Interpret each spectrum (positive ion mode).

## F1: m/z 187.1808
55.9349 6
57.0703 6 C4H9+ loss of C6H14N2O
85.0649 6 C5H9O+ loss of C5H14N2
86.0965 100 C5H12N+ loss of C5H11NO
103.1230 7 C5H15N2+ loss of C5H8O
128.1072 12 C7H14NO+ loss of C3H9N
145.1338 11 C7H17N2O+ loss of C3H6
163.9402 7
170.1540 34 C10H20NO+ loss of NH3
187.1808 44 precursor
-> C10H23N2O+; most likely C10H22N2O as [M+H]+. No structure assigned. Observed at 0.9 min.
Structure candidates for C10H22N2O [M+H]+, most likely first: C5:0 Cadaverine, CCCCC(=O)NCCCCCN (in silico), p=0.06; N-(5-aminopentyl)-3-methylbutanamide, CC(C)CC(=O)NCCCCCN (in silico), p=0.05; none of these, p=0.89

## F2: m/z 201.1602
86.0965 88 C5H12N+ loss of C5H9NO2
128.1072 64 C7H14NO+ loss of C3H7NO
131.9744 10
132.9697 7
142.1229 31 C8H16NO+ loss of C2H5NO
145.1338 100 C7H17N2O+ loss of C3H4O
146.1370 7
159.1492 30 C8H19N2O+ loss of C2H2O
159.9693 5
201.1601 29 precursor
-> [M+H]+ of C10H20N2O2; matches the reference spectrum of CCC(=O)NCCCCCNC(C)=O. Observed at 1.3 min.

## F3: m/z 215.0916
109.0649 15 C7H9O+ loss of C3H6O4
130.0502 6
137.0600 13 C8H9O2+ loss of C2H6O3
151.0753 8 C9H11O2+ loss of CH2O2 + H2O
155.0703 100 C8H11O3+ loss of C2H4O2
156.0736 9
156.1021 10
168.1019 7
181.0861 9
197.0810 9 C10H13O4+ loss of H2O
-> The ion is C10H15O5+. Possibly formed in the source. Observed at 1.4 min.

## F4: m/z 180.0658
85.0285 16 C4H5O2+ loss of C5H5NO
105.0336 14 C7H5O+ loss of C2H5NO2
106.0653 20 C7H8N+ loss of C2H2O3
108.0444 100 C6H6NO+ loss of C3H4O2
111.9684 90
129.9792 20
134.0602 33 C8H8NO+ loss of CH2O2
139.9635 23
152.0706 50 C8H10NO2+ loss of CO
157.9736 15
-> The ion is C9H10NO3+. Observed at 1.4 min.
Structure candidates, most likely first: 2-[2-formyl-5-(hydroxymethyl)pyrrol-1-yl]propanoic acid, CC(C(=O)O)n1c(C=O)ccc1CO as [M+H-H2O]+ (in silico), p=0.09; CC1C(=O)OCc2ccc(C=O)n21 as [M+H]+, p=0.08; none of these, p=0.83

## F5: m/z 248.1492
74.0239 13 C2H4NO2+ loss of C9H18O3
121.1013 12 C9H13+ loss of C2H9NO5
138.1281 10 C9H16N+ loss of C2H6O5
166.1227 43 C10H16NO+ loss of CH6O4
184.1335 100 C10H18NO2+ loss of CH2O2 + H2O
185.1371 12
202.1441 23 C10H20NO3+ loss of CH2O2
212.1283 10 C11H18NO3+ loss of 2 H2O
230.1388 17 C11H20NO4+ loss of H2O
248.1492 37 precursor
-> C11H22NO5+; most likely C11H21NO5 as [M+H]+. No structure assigned. Likely class: Carboxylic acids and derivatives. Observed at 1.6 min.
Structure candidates for C11H21NO5 [M+H]+, most likely first: NC(C(=O)O)C(O)CCCCCCCC(=O)O (in silico), p=0.06; NC(CC(O)CCCCCCC(=O)O)C(=O)O (in silico), p=0.05; none of these, p=0.89

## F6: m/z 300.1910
70.0655 7 C4H8N+
86.0965 52 C5H12N+
89.0598 7
116.0708 100 C5H10NO2+ loss of C9H16N2O2
117.0742 8
129.0660 8 C5H9N2O2+ loss of C9H17NO2
157.1336 46 C8H17N2O+ loss of C6H9NO3
185.1289 6 C9H17N2O2+ loss of C5H9NO2
186.9122 4
197.1290 23 C10H17N2O2+ loss of C4H9NO2
-> C14H26N3O4+; most likely C14H25N3O4 as [M+H]+. No structure assigned. Likely class: Carboxylic acids and derivatives. Observed at 1.7 min.
Structure candidates for C14H25N3O4 [M+H]+, most likely first: Ala-Ile-Pro, CCC(C)C(NC(=O)C(C)N)C(=O)N1CCCC1C(=O)O, p=0.11; Ala-Leu-Pro, CC(C)CC(NC(=O)C(C)N)C(=O)N1CCCC1C(=O)O, p=0.09; none of these, p=0.80

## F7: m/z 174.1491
69.0702 13 C5H9+ loss of C4H11NO2
93.0699 7 C7H9+ loss of C2H11NO2
95.0855 6 C7H11+ loss of C2H9NO2
97.1012 6 C7H13+ loss of C2H7NO2
121.1013 6 C9H13+ loss of 2 H2O + NH3
139.1120 6 C9H15O+ loss of H2O + NH3
156.1020 29
156.1383 100 C9H18NO+ loss of H2O
157.1416 11
174.1490 44 precursor
-> The ion is C9H20NO2+. Possibly formed in the source. Observed at 2.0 min.

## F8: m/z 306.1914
70.0655 39 C4H8N+
84.0809 30 C5H10N+
86.0965 26 C5H12N+
96.0445 19 C5H6NO+
116.0708 29 C5H10NO2+ loss of C9H18O4
234.1487 19 C14H20NO2+ loss of H8O4
252.1593 100 C14H22NO3+ loss of 3 H2O
270.1699 69 C14H24NO4+ loss of 2 H2O
288.1807 62 C14H26NO5+ loss of H2O
306.1912 26 precursor
-> C14H28NO6+; most likely C14H27NO6 as [M+H]+. No structure assigned. Observed at 2.2 min.

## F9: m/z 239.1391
59.0496 8 C3H7O+ loss of C9H12N2O2
84.0808 10 C5H10N+ loss of C7H9NO3
89.0598 22
133.0861 7
139.1234 10 C8H15N2+ loss of C4H4O3
175.1231 38 C11H15N2+ loss of CH2O2 + H2O
195.1232 7
221.1285 100 C12H17N2O2+ loss of H2O
222.1323 20
239.1392 34 precursor
-> C12H19N2O3+; most likely C12H18N2O3 as [M+H]+. No structure assigned. Observed at 2.2 min.

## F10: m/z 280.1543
55.0547 12 C4H7+
59.0496 3 C3H7O+
70.0654 3 C4H8N+
83.0492 4 C5H7O+ loss of C10H15NO3
86.0965 3 C5H12N+ loss of C10H10O4
101.0598 18 C5H9O2+ loss of C10H13NO2
148.0760 4 C9H10NO+ loss of C6H12O3
180.1021 56 C10H14NO2+ loss of C5H8O2
181.1057 4
280.1544 100 precursor
-> Ion formula probably C15H22NO4+. Observed at 2.2 min.

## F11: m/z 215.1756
72.0810 7 C4H10N+ loss of C7H13NO2
86.0965 50 C5H12N+ loss of C6H11NO2
128.1072 47 C7H14NO+ loss of C4H9NO
145.1338 100 C7H17N2O+ loss of C4H6O
146.1371 9
156.1383 11 C9H18NO+ loss of C2H5NO
173.1650 11 C9H21N2O+ loss of C2H2O
181.0863 14
198.1495 7 C11H20NO2+ loss of NH3
215.1755 26 precursor
-> Level 3: related to the [M+H]+ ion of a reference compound, CCC(=O)NCCCCCNC(C)=O, with +CH2 (+14.0157 Da). Ion C11H23N2O2+, neutral C11H22N2O2. Most simply one more CH2 (methylated form or homolog), position undetermined. The scaffold is a hypothesis. Observed at 2.3 min.

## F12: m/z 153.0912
72.9374 13
93.0699 5 C7H9+ loss of C2H4O2
95.0492 100 C6H7O+ loss of C3H6O
96.0525 8
107.0856 4
111.0806 9 C7H11O+ loss of C2H2O
113.9639 31
130.0172 9
131.9745 9
153.0911 4 precursor
-> C9H13O2+; most likely C9H12O2 as [M+H]+. No structure assigned. Observed at 2.3 min.

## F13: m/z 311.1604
55.0547 3 C4H7+
83.0492 1 C5H7O+
101.0598 5 C5H9O2+
112.0395 2 C5H6NO2+ loss of C10H17NO3
193.0977 9 C10H13N2O2+ loss of C5H10O3
194.1010 1
210.1320 1
211.1080 10 C10H15N2O3+ loss of C5H8O2
293.1494 5 C15H21N2O4+ loss of H2O
311.1602 100 precursor
-> Ion formula probably C15H23N2O5+. Observed at 2.3 min.
Structure candidates for C15H22N2O5 [M+H]+, most likely first: 5-[[3-(4-carboxybutoxy)-2-pyridinyl]amino]pentanoic acid, O=C(O)CCCCNc1ncccc1OCCCCC(=O)O, p=0.31; O=C(O)CCCCN(CCCCC(=O)O)c1ncccc1O (in silico), p=0.03; none of these, p=0.66

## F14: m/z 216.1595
86.0966 32 C5H12N+ loss of C6H10O3
93.0698 20 C7H9+ loss of C4H13NO3
111.0806 32 C7H11O+ loss of C4H11NO2
128.1072 33 C7H14NO+ loss of C4H8O2
139.0757 32 C8H11O2+ loss of C3H11NO
145.1339 49
180.1384 34 C11H18NO+ loss of 2 H2O
181.0861 53
198.1494 100 C11H20NO2+ loss of H2O
216.1594 56 precursor
-> The ion is C11H22NO3+. Observed at 2.3 min.

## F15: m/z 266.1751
71.0495 8 C4H7O+ loss of C11H17NO2
72.0811 11 C4H10N+ loss of C11H14O3
84.0809 13 C5H10N+ loss of C10H14O3
86.0966 11 C5H12N+ loss of C10H12O3
105.0336 8 C7H5O+ loss of C8H19NO2
137.1078 9
148.1125 8 C10H14N+ loss of C5H10O3
152.0707 16 C8H10NO2+ loss of C7H14O
204.1388 8 C13H18NO+ loss of C2H6O2
266.1747 100 precursor
-> The ion is C15H24NO3+. Observed at 2.3 min.
Structure candidates for C15H23NO3 [M+H]+, most likely first: oxprenolol, C=CCOc1ccccc1OCC(O)CNC(C)C, p=0.20; none of these, p=0.80

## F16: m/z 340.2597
86.0965 25 C5H12N+
96.0808 26 C6H10N+
113.1074 14 C6H13N2+
114.0915 29 C6H12NO+
116.0708 28 C5H10NO2+
209.1651 56 C12H21N2O+ loss of C6H13NO2
227.1754 33 C12H23N2O2+ loss of C6H11NO
322.2490 100 C18H32N3O2+ loss of H2O
323.2524 24
340.2595 80 precursor
-> The ion is C18H34N3O3+. Likely class: Lactams. Observed at 2.4 min.

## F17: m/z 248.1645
55.0547 10 C4H7+ loss of C11H15NO2
72.0810 4 C4H10N+ loss of C11H12O2
84.9598 4
101.0598 10 C5H9O2+ loss of C10H13N
124.0873 25
135.1169 4 C10H15+ loss of C5H7NO2
148.1124 33 C10H14N+ loss of C5H8O2
195.1020 4
224.9275 10
248.1646 100 precursor
-> The ion is C15H22NO2+. Observed at 2.4 min.

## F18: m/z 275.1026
70.0655 12 C4H8N+
84.0809 25 C5H10N+ loss of C9H5NO4
112.0758 17 C6H10NO+ loss of C8H5NO3
130.0653 12 C9H8N+ loss of C5H7NO4
130.0866 12
140.0709 20 C7H10NO2+ loss of C7H5NO2
159.0917 100 C10H11N2+ loss of C4H4O4
184.0760 31 C12H10NO+ loss of C2H5NO3
202.0866 83 C12H12NO2+ loss of C2H3NO2
275.1017 22 precursor
-> C14H15N2O4+ fits the precursor and fragments; [M+H]+ of C14H14N2O4. Structure not assigned. Observed at 2.5 min.

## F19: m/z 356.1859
58.0656 23 C3H8N+
70.0653 21 C4H8N+
72.0810 50 C4H10N+
86.0601 24 C4H8NO+
86.0965 17 C5H12N+
88.0757 55 C4H10NO+
146.0815 16 C6H12NO3+
214.1077 66 C10H16NO4+ loss of C11H10
232.1181 53
356.1855 100 precursor
-> The ion is C21H26NO4+. Observed at 2.5 min.

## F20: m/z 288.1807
82.0652 18 C5H8N+
84.0809 11 C5H10N+
90.9766 15
127.0756 11 C7H11O2+ loss of C7H15NO3
128.0708 90 C6H10NO2+ loss of C8H16O3
146.0813 18 C6H12NO3+ loss of C8H14O2
169.0861 12 C9H13O3+ loss of C5H13NO2
174.0763 100 C7H12NO4+ loss of C7H14O
242.1750 27 C13H24NO3+ loss of CH2O2
288.1809 15 precursor
-> C14H26NO5+; most likely C14H25NO5 as [M+H]+. No structure assigned. Likely class: Carboxylic acids and derivatives. Observed at 2.5 min.

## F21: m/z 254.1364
84.0809 26 C5H10N+ loss of C6H11NaO4
87.0440 12 C4H7O2+ loss of C7H14NNaO2
95.0855 15 C7H11+ loss of C4H10NNaO4
99.0441 31 C5H7O2+ loss of C6H14NNaO2
107.0854 12 C8H11+ loss of C3H10NNaO4
109.1013 11 C8H13+ loss of C3H8NNaO4
235.1694 11
236.0376 11
237.1487 15
254.1359 100 precursor
-> The ion is C11H21NNaO4+. This ion alone may not settle the call. Observed at 2.5 min.

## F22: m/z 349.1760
70.0654 6 C4H8N+
84.0809 6 C5H10N+
116.0709 7 C5H10NO2+
149.0600 9 C9H9O2+
149.0711 5 C8H9N2O+
160.0754 5 C10H10NO+ loss of C8H15NO4
249.1233 32 C13H17N2O3+ loss of C5H8O2
250.1268 6
297.1118 9
349.1758 100 precursor
-> The ion is C18H25N2O5+. Likely class: Carboxylic acids and derivatives. Observed at 2.6 min.

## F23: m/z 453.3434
96.0807 36 C6H10N+
113.1074 18 C6H13N2+
114.0915 90 C6H12NO+
209.1651 77 C12H21N2O+
226.1913 23 C12H24N3O+
228.1592 22 C12H22NO3+
322.2489 57 C18H32N3O2+ loss of C6H13NO2
435.3329 77 C24H43N4O3+ loss of H2O
436.3363 22
453.3434 100 precursor
-> The ion is C24H45N4O4+. Likely class: Lactams. Observed at 2.7 min.

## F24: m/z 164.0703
55.0547 3
57.0703 5
89.0596 6
91.0541 5 C7H7+ loss of C2H3NO2
93.0698 3
119.0856 9
120.0809 12 C8H10N+ loss of CO2
136.0759 100 C8H10NO+ loss of CO
137.0791 7
164.0705 27 precursor
-> The ion is C9H10NO2+. Observed at 2.7 min.

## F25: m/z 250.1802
55.0547 12 C4H7+ loss of C11H17NO2
57.0339 7 C3H5O+ loss of C12H19NO
59.0496 89 C3H7O+ loss of C12H17NO
83.0492 6 C5H7O+ loss of C10H17NO
98.0964 6 C6H12N+ loss of C9H12O2
101.0598 20 C5H9O2+ loss of C10H15N
117.0912 14 C6H13O2+ loss of C9H11N
150.1279 51 C10H16N+ loss of C5H8O2
151.1311 6
250.1801 100 precursor
-> The ion is C15H24NO2+. Observed at 2.7 min.

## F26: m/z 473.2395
60.0560 16
72.0810 79 C4H10N+
97.0760 18 C5H9N2+
107.0490 12 C7H7O+
114.1027 100 C5H12N3+
131.1294 44 C5H15N4+
255.1013 28 C16H15O3+
297.1121 35 C18H17O4+ loss of C6H16N4O2
315.1223 13 C18H19O5+ loss of C6H14N4O
473.2391 63 precursor
-> C24H33N4O6+; most likely C24H32N4O6 as [M+H]+. No structure assigned. Observed at 2.8 min.

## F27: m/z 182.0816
72.9374 3
95.0855 2
113.9638 31
131.9745 6
136.0760 89 C8H10NO+ loss of CH2O2
137.0793 8
141.9589 7
159.9691 5
164.0706 100 C9H10NO2+ loss of H2O
165.0740 11
-> C9H12NO3+; most likely C9H11NO3 as [M+H]+. No structure assigned. Observed at 2.9 min.

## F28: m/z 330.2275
86.0965 17 C5H12N+
123.0807 16 C8H11O+
125.0599 18 C7H9O2+
126.0915 20 C7H12NO+
147.0441 26 C9H7O2+ loss of C8H25NO3
149.0598 43 C9H9O2+ loss of C8H23NO3
157.1339 17
209.1173 31
251.1641 52 C15H23O3+ loss of C2H9NO2
267.1588 100 C15H23O4+ loss of C2H9NO
-> The ion is C17H32NO5+. Observed at 3.0 min.
Structure candidates for C17H28O5 [M+NH4]+, most likely first: Arteether, CCOC1OC2OC3(C)CCC4C(C)CCC(C1C)C24OO3, p=0.19; 2-[2-(2-hydroxyethoxy)ethoxy]ethyl adamantane-1-carboxylate, O=C(OCCOCCOCCO)C12CC3CC(CC(C3)C1)C2, p=0.03; 11-(2-hydroxy-3,4-dimethyl-5-oxofuran-2-yl)undecanoic acid, CC1=C(C)C(O)(CCCCCCCCCCC(=O)O)OC1=O, p=0.03; none of these, p=0.75

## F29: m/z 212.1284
55.0547 38 C4H7+ loss of C7H11NO3
83.0857 69 C6H11+ loss of C5H7NO3
88.0758 48 C4H10NO+ loss of C7H8O2
107.0856 22 C8H11+ loss of C3H7NO3
126.0916 100 C7H12NO+ loss of C4H6O2
138.1281 20 C9H16N+ loss of C2H2O3
164.0706 26 C9H10NO2+ loss of C2H8O
166.1227 37 C10H16NO+ loss of CH2O2
194.1180 73 C11H16NO2+ loss of H2O
212.1283 46 precursor
-> The ion is C11H18NO3+. Observed at 3.0 min.

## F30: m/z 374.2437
84.0809 20 C5H10N+
168.1021 28 C9H14NO2+
174.1280 13 C12H16N+
194.1178 11 C11H16NO2+ loss of C10H16N2O
206.1177 13 C12H16NO2+ loss of C9H16N2O
232.1332 38 C14H18NO2+ loss of C7H14N2O
234.1488 100 C14H20NO2+ loss of C7H12N2O
249.1598 58 C14H21N2O2+ loss of C7H11NO
359.2331 39
374.2443 14 precursor
-> Ion formula probably C21H32N3O3+. Observed at 3.1 min.
